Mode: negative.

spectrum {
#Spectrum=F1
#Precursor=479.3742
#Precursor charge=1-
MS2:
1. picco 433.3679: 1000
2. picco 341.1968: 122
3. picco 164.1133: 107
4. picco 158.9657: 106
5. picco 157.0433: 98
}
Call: Ion formula C29H51O5-; adduct and structure open. Confidence 0.98. Eluted at 14.7 min. CE 21.5.
Assigned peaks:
m/z 433.3679 C28H49O3- loss of CH2O2

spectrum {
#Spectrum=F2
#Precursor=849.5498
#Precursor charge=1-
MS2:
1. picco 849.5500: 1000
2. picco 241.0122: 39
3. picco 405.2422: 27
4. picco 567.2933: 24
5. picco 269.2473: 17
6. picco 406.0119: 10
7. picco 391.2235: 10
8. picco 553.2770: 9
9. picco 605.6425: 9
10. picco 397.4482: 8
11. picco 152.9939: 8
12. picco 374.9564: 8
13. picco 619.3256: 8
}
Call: Likely formula C44H83O13P ([M-H]-, ion C44H82O13P-). Class: Glycerophospholipids. Confidence 0.95. Eluted at 14.0 min. CE 21.5.
Assigned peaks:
m/z 849.5500 precursor
m/z 619.3256 C30H52O11P-
m/z 567.2933 C26H48O11P-
m/z 553.2770 C25H46O11P-
m/z 405.2422 C27H33O3-
m/z 241.0122 C6H10O8P-

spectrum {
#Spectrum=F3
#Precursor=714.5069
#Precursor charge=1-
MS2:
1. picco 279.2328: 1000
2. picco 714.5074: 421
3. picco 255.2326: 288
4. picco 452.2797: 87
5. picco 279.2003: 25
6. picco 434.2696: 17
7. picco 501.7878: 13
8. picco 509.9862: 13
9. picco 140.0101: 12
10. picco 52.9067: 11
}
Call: Ion formula C39H73NO8P-; adduct and structure open. Class: Glycerophospholipids. Confidence 1.00. Eluted at 17.0 min. CE 21.5.
Assigned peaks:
m/z 714.5074 precursor
m/z 279.2328 C18H31O2-
m/z 255.2326 C16H31O2-

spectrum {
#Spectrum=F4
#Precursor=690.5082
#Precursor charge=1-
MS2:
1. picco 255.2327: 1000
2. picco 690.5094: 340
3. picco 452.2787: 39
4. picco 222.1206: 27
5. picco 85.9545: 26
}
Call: Likely formula C37H74NO8P ([M-H]-, ion C37H73NO8P-). Class: Glycerophospholipids. Confidence 0.98. Eluted at 14.8 min. CE 21.5.
Assigned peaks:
m/z 690.5094 precursor
m/z 255.2327 C16H31O2-

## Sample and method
Organism: Solanum lycopersicum
Acquired on: Thermo Q Exactive Plus Orbitrap
Study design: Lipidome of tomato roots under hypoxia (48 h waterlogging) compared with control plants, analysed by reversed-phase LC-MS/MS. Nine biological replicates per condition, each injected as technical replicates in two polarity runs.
Material: roots
Treatment: hypoxia (48 h waterlogging)
Extract: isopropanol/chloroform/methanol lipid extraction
Method: C30 reversed phase, negative mode
Strain: Moneymaker
Project: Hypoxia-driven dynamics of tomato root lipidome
